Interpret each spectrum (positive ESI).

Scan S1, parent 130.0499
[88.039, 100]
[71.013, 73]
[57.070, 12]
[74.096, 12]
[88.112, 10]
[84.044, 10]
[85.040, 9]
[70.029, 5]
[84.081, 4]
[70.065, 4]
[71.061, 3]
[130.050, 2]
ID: The ion is C5H8NO3+. Possibly formed in the source. (p = 1.00). Elutes at 285 s. CE 53.
Assigned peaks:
  130.050 precursor
  88.039 C3H6NO2+
  84.044 C4H6NO+
  71.013 C3H3O2+
  70.029 C3H4NO+

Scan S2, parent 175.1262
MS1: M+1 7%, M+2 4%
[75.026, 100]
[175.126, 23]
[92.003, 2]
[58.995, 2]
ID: Ion C8H19N2S+, likely [M+H]+ of C8H18N2S; structure open. (p = 0.99). Elutes at 236 s. CE 53.
Assigned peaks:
  175.126 precursor
  75.026 C3H7S+

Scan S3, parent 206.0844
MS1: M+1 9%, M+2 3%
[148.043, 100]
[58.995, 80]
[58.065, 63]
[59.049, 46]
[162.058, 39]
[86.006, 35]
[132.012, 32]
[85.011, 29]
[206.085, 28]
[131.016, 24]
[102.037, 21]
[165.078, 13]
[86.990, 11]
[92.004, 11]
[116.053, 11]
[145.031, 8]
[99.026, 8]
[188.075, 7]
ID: Ion C8H16NO3S+, likely [M+H]+ of C8H15NO3S; structure open. Likely class: Carboxylic acids and derivatives. (p = 0.90). Elutes at 288 s. CE 53.
Structure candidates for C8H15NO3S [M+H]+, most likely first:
  CC(=O)CC(C)NC(CS)C(=O)O: 0.22
  CC(O)C(C)C1NC(C(=O)O)CS1 (in silico): 0.06
  something else: 0.72
Assigned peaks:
  206.085 precursor
  188.075 C8H14NO2S+
  162.058 C6H12NO2S+
  148.043 C5H10NO2S+
  145.031 C6H9O2S+
  132.012 C4H6NO2S+
  131.016 C5H7O2S+
  116.053 C5H10NS+
  102.037 C4H8NS+
  99.026 C5H7S+
  86.990 C3H3OS+
  86.006 C3H4NS+
  85.011 C4H5S+
  59.049 C3H7O+
  58.995 C2H3S+
  58.065 C3H8N+

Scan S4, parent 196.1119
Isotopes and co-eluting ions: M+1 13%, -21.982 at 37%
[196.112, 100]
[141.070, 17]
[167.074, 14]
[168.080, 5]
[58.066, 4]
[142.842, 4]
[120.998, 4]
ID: The ion is C14H14N+. (p = 0.98). Elutes at 250 s. CE 53.
Assigned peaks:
  196.112 precursor
  168.080 C12H10N+
  167.074 C12H9N+•
  141.070 C11H9+
  58.066 C3H8N+

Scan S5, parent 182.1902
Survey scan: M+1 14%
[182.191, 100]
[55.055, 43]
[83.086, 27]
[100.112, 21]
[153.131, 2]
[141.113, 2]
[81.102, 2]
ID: The ion is C12H24N+. Likely class: Organonitrogen compounds. (p = 1.00). Elutes at 233 s. CE 53.
Assigned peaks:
  182.191 precursor
  100.112 C6H14N+
  83.086 C6H11+
  55.055 C4H7+

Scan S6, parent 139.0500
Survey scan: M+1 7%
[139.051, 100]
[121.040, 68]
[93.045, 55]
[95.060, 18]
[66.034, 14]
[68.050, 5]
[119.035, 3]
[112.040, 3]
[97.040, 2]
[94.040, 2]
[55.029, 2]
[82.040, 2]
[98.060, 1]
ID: [M+H]+, C6H6N2O2, C(=CC(=O)O)c1cnc[nH]1, Urocanic acid [level 2]. (Organoheterocyclic compounds > Azoles). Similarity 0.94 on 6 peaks. Elutes at 276 s. CE 53.
Assigned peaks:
  139.051 precursor
  121.040 C6H5N2O+
  97.040 C4H5N2O+
  95.060 C5H7N2+
  93.045 C5H5N2+
  68.050 C4H6N+
  66.034 C4H4N+

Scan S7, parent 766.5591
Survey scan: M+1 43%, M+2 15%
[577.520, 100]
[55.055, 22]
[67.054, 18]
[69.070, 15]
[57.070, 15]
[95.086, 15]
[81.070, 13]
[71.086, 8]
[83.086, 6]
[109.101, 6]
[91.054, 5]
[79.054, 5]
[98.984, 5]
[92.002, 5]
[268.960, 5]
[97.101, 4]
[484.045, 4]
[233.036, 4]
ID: Lipid: PG 34:1 (C40H77O10P, [M+NH4]+). Elutes at 285 s. CE 53.
Assigned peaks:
  577.520 C37H69O4+
  109.101 C8H13+
  98.984 H4O4P+
  95.086 C7H11+
  91.054 C7H7+
  83.086 C6H11+
  81.070 C6H9+
  79.054 C6H7+
  71.086 C5H11+
  69.070 C5H9+
  67.054 C5H7+
  57.070 C4H9+
  55.055 C4H7+

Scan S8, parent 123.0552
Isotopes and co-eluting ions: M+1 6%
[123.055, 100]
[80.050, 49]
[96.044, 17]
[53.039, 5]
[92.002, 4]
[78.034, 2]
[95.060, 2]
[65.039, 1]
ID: The ion is C6H7N2O+. Likely class: Pyridines and derivatives. (p = 1.00). Elutes at 230 s. CE 53.
Assigned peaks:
  123.055 precursor
  96.044 C5H6NO+
  80.050 C5H6N+
  78.034 C5H4N+
  53.039 C4H5+

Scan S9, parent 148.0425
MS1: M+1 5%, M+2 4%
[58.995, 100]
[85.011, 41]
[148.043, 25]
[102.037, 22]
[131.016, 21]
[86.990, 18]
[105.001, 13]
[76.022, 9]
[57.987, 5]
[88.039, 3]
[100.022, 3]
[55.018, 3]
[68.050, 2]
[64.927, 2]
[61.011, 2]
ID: The ion is C5H10NO2S+. Likely class: Carboxylic acids and derivatives. (p = 1.00). Elutes at 281 s. CE 53.
Assigned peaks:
  148.043 precursor
  131.016 C5H7O2S+
  105.001 C3H5O2S+
  102.037 C4H8NS+
  86.990 C3H3OS+
  85.011 C4H5S+
  76.022 C2H6NS+
  58.995 C2H3S+

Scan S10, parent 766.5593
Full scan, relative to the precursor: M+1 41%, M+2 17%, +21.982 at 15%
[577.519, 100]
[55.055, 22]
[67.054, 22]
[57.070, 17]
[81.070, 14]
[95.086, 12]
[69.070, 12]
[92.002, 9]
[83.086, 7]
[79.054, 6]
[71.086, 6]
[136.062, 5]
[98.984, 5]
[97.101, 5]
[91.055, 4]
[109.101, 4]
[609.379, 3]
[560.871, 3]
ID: phosphatidylglycerol (or its isomer BMP); PG 34:1; C40H77O10P; [M+NH4]+. Elutes at 263 s. CE 53.
Assigned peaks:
  577.519 C37H69O4+
  98.984 H4O4P+
  97.101 C7H13+
  95.086 C7H11+
  83.086 C6H11+
  81.070 C6H9+
  79.054 C6H7+
  71.086 C5H11+
  69.070 C5H9+
  67.054 C5H7+
  57.070 C4H9+
  55.055 C4H7+

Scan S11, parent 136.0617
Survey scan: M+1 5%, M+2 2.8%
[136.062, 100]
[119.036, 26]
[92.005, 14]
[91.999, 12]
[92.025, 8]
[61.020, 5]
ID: The ion is C5H6N5+. Possibly formed in the source. (p = 1.00). Elutes at 253 s. CE 53.
Assigned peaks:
  136.062 precursor
  119.036 C5H3N4+
  92.025 C4H2N3+

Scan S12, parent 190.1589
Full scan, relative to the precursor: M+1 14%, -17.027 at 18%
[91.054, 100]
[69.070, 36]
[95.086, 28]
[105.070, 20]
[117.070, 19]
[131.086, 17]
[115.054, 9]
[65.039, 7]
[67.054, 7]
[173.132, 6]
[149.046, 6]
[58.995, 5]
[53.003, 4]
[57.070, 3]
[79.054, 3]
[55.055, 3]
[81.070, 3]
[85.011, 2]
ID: The ion is C13H20N+. (p = 1.00). Elutes at 246 s. CE 53.
Assigned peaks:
  173.132 C13H17+
  131.086 C10H11+
  117.070 C9H9+
  105.070 C8H9+
  95.086 C7H11+
  91.054 C7H7+
  69.070 C5H9+
  67.054 C5H7+
  65.039 C5H5+

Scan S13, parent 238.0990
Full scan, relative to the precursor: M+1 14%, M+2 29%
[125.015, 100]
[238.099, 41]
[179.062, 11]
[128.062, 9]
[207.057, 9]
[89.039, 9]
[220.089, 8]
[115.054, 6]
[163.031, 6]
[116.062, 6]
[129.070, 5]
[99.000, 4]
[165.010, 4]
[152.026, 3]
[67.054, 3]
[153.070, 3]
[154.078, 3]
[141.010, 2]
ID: Level 2: Ketamine | C13H16ClNO | [M+H]+ | c1(Cl)ccccc1C1(NC)CCCCC1=O. Belongs to Benzene and substituted derivatives. Elutes at 236 s. CE 53.
Assigned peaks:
  238.099 precursor
  165.010 C9H6ClO+
  163.031 C10H8Cl+
  152.026 C8H7ClN+
  141.010 C7H6ClO+
  129.070 C10H9+
  125.015 C7H6Cl+ chlorobenzyl
  115.054 C9H7+
  99.000 C5H4Cl+
  89.039 C7H5+
  67.054 C5H7+

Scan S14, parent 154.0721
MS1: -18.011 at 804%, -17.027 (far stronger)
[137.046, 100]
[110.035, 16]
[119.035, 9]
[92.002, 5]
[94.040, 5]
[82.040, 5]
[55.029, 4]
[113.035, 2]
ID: The ion is C5H8N5O+. (p = 0.99). Elutes at 269 s. CE 53.
Structure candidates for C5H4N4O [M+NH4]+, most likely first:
  Hypoxanthine, Oc1ncnc2nc[nH]c12: 0.30
  something else: 0.70
Assigned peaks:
  137.046 C5H5N4O+
  119.035 C5H3N4+
  110.035 C4H4N3O+
  94.040 C4H4N3+
  82.040 C3H4N3+

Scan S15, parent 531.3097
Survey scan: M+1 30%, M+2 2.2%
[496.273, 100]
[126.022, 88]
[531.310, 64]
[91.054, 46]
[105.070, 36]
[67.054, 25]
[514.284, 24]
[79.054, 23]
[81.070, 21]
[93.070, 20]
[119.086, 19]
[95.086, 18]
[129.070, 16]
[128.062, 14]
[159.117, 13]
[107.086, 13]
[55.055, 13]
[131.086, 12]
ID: Formula C26H43NO7S ([M+NH4]+), rings plus double bonds: 6. No structure assigned. Elutes at 246 s. CE 53.
Assigned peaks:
  531.310 precursor
  514.284 C26H44NO7S+
  496.273 C26H42NO6S+
  159.117 C12H15+
  131.086 C10H11+
  129.070 C10H9+
  128.062 C10H8+•
  126.022 C2H8NO3S+
  119.086 C9H11+
  107.086 C8H11+
  105.070 C8H9+
  95.086 C7H11+
  93.070 C7H9+
  91.054 C7H7+
  81.070 C6H9+
  79.054 C6H7+
  67.054 C5H7+
  55.055 C4H7+

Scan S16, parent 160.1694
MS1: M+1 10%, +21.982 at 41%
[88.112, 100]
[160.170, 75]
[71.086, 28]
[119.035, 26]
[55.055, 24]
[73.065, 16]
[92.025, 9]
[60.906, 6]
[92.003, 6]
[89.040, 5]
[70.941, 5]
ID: Ion C9H22NO+, likely [M+H]+ of C9H21NO; structure open. (p = 0.98). Elutes at 279 s. CE 53.
Structure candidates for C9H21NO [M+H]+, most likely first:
  CCCC(C)NC(C)(C)CO (in silico): 0.16
  2-methyl-2-(2-methylbutylamino)propan-1-ol, CCC(C)CNC(C)(C)CO: 0.10
  2-methyl-2-(3-methylbutylamino)propan-1-ol, CC(C)CCNC(C)(C)CO: 0.08
  2-methyl-2-(pentylamino)propan-1-ol, CCCCCNC(C)(C)CO: 0.07
  something else: 0.59
Assigned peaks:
  160.170 precursor
  88.112 C5H14N+
  73.065 C4H9O+
  71.086 C5H11+
  55.055 C4H7+

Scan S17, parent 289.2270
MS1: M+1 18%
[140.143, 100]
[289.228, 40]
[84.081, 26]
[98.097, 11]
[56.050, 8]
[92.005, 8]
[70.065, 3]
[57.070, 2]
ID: Putatively Bupivacaine (C18H28N2O, [M+H]+): CCCCN1CCCCC1C(=O)Nc1c(C)cccc1C. Belongs to Organic acids and derivatives / Carboxylic acids and derivatives. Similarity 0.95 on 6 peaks. Elutes at 230 s. CE 53.
Assigned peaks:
  289.228 precursor
  140.143 C9H18N+ from *C1CCCCN1CCCC
  98.097 C6H12N+
  84.081 C5H10N+ tetrahydropyridinium (piperidine type)
  70.065 C4H8N+
  57.070 C4H9+ from *CCCC
  56.050 C3H6N+

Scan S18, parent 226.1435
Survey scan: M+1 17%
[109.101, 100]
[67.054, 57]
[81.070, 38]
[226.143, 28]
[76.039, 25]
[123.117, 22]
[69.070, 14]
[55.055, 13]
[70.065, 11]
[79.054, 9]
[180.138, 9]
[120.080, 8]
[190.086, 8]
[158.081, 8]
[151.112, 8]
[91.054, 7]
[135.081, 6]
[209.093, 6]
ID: The ion is C12H20NO3+. Likely class: Carboxylic acids and derivatives. (p = 1.00). Elutes at 288 s. CE 53.
Assigned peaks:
  226.143 precursor
  180.138 C11H18NO+
  158.081 C7H12NO3+
  151.112 C10H15O+
  135.081 C9H11O+
  123.117 C9H15+
  120.080 C8H10N+
  109.101 C8H13+
  91.054 C7H7+
  81.070 C6H9+
  79.054 C6H7+
  76.039 C2H6NO2+
  70.065 C4H8N+
  69.070 C5H9+
  67.054 C5H7+
  55.055 C4H7+

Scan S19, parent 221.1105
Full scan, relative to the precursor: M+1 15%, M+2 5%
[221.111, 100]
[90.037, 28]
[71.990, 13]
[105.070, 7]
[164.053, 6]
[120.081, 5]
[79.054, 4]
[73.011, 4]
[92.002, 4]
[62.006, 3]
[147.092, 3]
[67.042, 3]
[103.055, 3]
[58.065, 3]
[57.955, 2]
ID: Formula C12H16N2S, ion [M+H]+. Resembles Xylazine (Cc1cccc(C)c1NC1=NCCCS1) but not peak for peak; possibly an isomer. (Benzenoids / Benzene and substituted derivatives). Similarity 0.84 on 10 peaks. Elutes at 226 s. CE 53.
Assigned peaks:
  221.111 precursor
  164.053 C9H10NS+
  147.092 C9H11N2+
  120.081 C8H10N+
  105.070 C8H9+
  90.037 C3H8NS+
  73.011 C3H5S+
  71.990 C2H2NS+
  62.006 CH4NS+
  58.065 C3H8N+

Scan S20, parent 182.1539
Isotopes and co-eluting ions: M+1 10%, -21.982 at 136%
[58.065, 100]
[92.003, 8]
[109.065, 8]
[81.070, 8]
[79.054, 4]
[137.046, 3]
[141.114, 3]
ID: The ion is C11H20NO+. (p = 1.00). Elutes at 282 s. CE 53.
Assigned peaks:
  109.065 C7H9O+
  81.070 C6H9+
  79.054 C6H7+
  58.065 C3H8N+

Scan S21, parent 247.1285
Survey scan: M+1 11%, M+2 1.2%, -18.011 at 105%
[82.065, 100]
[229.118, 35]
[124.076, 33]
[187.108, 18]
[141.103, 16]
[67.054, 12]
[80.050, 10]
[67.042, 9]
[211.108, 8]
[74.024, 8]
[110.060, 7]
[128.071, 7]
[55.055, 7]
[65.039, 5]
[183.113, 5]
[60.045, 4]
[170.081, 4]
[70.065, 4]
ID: Ion C10H19N2O5+, likely [M+H]+ of C10H18N2O5; structure open. Likely class: Carboxylic acids and derivatives. (p = 0.98). Elutes at 253 s. CE 53.
Structure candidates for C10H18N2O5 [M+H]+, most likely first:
  CC(=O)NCC(O)CCC(NC(C)=O)C(=O)O (in silico): 0.13
  something else: 0.87
Assigned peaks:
  229.118 C10H17N2O4+
  211.108 C10H15N2O3+
  187.108 C8H15N2O3+
  183.113 C9H15N2O2+
  170.081 C8H12NO3+
  141.103 C7H13N2O+
  128.071 C6H10NO2+
  124.076 C7H10NO+
  110.060 C6H8NO+
  82.065 C5H8N+
  80.050 C5H6N+
  74.024 C2H4NO2+
  70.065 C4H8N+
  67.054 C5H7+
  65.039 C5H5+
  60.045 C2H6NO+
  55.055 C4H7+

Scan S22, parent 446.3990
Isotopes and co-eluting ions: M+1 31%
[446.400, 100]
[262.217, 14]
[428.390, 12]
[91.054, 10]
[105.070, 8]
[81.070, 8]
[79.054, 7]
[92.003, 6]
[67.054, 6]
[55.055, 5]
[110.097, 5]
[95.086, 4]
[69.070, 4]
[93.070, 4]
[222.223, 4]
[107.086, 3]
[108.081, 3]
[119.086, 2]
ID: Formula only (level 4): C29H51NO2, [M+H]+. Elutes at 282 s. CE 53.
Assigned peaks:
  446.400 precursor
  428.390 C29H50NO+
  262.217 C17H28NO+
  222.223 C15H28N+
  119.086 C9H11+
  110.097 C7H12N+
  108.081 C7H10N+
  107.086 C8H11+
  105.070 C8H9+
  95.086 C7H11+
  93.070 C7H9+
  91.054 C7H7+
  81.070 C6H9+
  79.054 C6H7+
  69.070 C5H9+
  67.054 C5H7+
  55.055 C4H7+

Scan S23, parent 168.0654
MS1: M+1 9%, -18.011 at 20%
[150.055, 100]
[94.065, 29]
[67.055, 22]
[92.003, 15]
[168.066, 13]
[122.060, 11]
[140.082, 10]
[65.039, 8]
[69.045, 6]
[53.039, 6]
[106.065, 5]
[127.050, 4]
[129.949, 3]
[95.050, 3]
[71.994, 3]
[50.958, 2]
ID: Ion C8H10NO3+, likely [M+H]+ of C8H9NO3; structure open. Likely class: Pyridines and derivatives. (p = 0.97). Elutes at 256 s. CE 53.
Assigned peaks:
  168.066 precursor
  150.055 C8H8NO2+
  122.060 C7H8NO+
  106.065 C7H8N+
  94.065 C6H8N+
  67.055 C5H7+
  65.039 C5H5+
  53.039 C4H5+

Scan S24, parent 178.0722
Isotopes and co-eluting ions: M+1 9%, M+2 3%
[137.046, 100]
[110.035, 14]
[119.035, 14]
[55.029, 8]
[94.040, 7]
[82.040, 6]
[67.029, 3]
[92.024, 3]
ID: The ion is C7H8N5O+. Likely class: Imidazopyrimidines. (p = 1.00). Elutes at 269 s. CE 53.
Assigned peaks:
  137.046 C5H5N4O+
  119.035 C5H3N4+
  110.035 C4H4N3O+
  94.040 C4H4N3+
  82.040 C3H4N3+
  55.029 C2H3N2+

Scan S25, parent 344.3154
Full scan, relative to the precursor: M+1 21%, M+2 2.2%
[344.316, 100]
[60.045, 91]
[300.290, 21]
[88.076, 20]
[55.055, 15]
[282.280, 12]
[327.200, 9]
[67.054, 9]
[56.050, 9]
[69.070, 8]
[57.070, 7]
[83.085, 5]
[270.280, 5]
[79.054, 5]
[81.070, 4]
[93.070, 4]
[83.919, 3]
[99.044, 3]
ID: Ion formula probably C20H42NO3+. (p = 0.74). Elutes at 243 s. CE 53.
Structure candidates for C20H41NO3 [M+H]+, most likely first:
  4-(hydroxymethyl)-2-methyl-6-tetradecyl-1,3-oxazinan-5-ol, CCCCCCCCCCCCCCC1OC(C)NC(CO)C1O: 0.07
  something else: 0.93
Assigned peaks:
  344.316 precursor
  300.290 C18H38NO2+
  282.280 C18H36NO+
  270.280 C17H36NO+
  93.070 C7H9+
  88.076 C4H10NO+
  83.085 C6H11+
  81.070 C6H9+
  79.054 C6H7+
  69.070 C5H9+
  67.054 C5H7+
  60.045 C2H6NO+
  57.070 C4H9+
  56.050 C3H6N+
  55.055 C4H7+

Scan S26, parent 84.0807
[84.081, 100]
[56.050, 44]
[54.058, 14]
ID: The ion is C5H10N+. Possibly formed in the source. (p = 0.99). Elutes at 275 s. CE 53.
Assigned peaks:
  84.081 precursor
  56.050 C3H6N+

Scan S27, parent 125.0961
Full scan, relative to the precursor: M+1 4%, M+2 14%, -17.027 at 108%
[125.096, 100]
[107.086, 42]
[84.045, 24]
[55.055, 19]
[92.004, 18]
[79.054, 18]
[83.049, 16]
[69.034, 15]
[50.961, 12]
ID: Ion C8H13O+, likely [M+H]+ of C8H12O; structure open. Likely class: Organooxygen compounds. (p = 0.95). Elutes at 227 s. CE 53.
Structure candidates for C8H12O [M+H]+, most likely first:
  6-Methyl-3,5-heptadien-2-one, CC(=O)C=CC=C(C)C: 0.06
  3,6-dimethylcyclohex-2-en-1-one, CC1=CC(=O)C(C)CC1: 0.05
  2,4-Octadienal, CCCC=CC=CC=O: 0.05
  2-methylhepta-2,5-dien-4-one, CC=CC(=O)C=C(C)C: 0.04
  4-methylhepta-3,5-dien-2-one, CC=CC(C)=CC(C)=O: 0.04
  something else: 0.76
Assigned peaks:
  125.096 precursor
  107.086 C8H11+
  83.049 C5H7O+
  79.054 C6H7+
  69.034 C4H5O+
  55.055 C4H7+

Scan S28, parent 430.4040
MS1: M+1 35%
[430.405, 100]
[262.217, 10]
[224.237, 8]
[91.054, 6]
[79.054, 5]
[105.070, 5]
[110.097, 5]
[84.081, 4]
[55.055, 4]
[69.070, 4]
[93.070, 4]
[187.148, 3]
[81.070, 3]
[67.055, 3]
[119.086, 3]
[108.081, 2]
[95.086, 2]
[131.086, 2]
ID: Level 4: C29H51NO | [M+H]+. Elutes at 230 s. CE 53.
Assigned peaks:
  430.405 precursor
  262.217 C17H28NO+
  224.237 C15H30N+
  187.148 C14H19+
  131.086 C10H11+
  119.086 C9H11+
  110.097 C7H12N+
  108.081 C7H10N+
  105.070 C8H9+
  95.086 C7H11+
  93.070 C7H9+
  91.054 C7H7+
  84.081 C5H10N+
  81.070 C6H9+
  79.054 C6H7+
  69.070 C5H9+
  67.055 C5H7+
  55.055 C4H7+

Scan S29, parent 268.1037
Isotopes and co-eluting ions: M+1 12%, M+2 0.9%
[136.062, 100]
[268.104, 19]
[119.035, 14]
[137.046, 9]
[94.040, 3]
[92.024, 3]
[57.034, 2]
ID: Adenosine, C10H13N5O4, [M+H]+, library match (level 2). SMILES Nc1ncnc2c1ncn2C1OC(CO)C(O)C1O. Compound class: Purine nucleosides. Elutes at 272 s. CE 53.
Assigned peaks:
  268.104 precursor
  137.046 C5H5N4O+
  136.062 C5H6N5+ protonated adenine
  119.035 C5H3N4+
  94.040 C4H4N3+
  92.024 C4H2N3+
  57.034 C3H5O+

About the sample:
Sample origin: Mus musculus
Instrument: Thermo Q Exactive Orbitrap
Study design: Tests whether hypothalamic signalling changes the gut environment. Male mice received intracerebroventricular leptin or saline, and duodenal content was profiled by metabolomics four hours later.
Sample metadata: time: 4 h after injection; material: duodenum intestinal content; treatment: vehicle (saline); sample source: Intestinal content; treatment group: Vehicle
Study: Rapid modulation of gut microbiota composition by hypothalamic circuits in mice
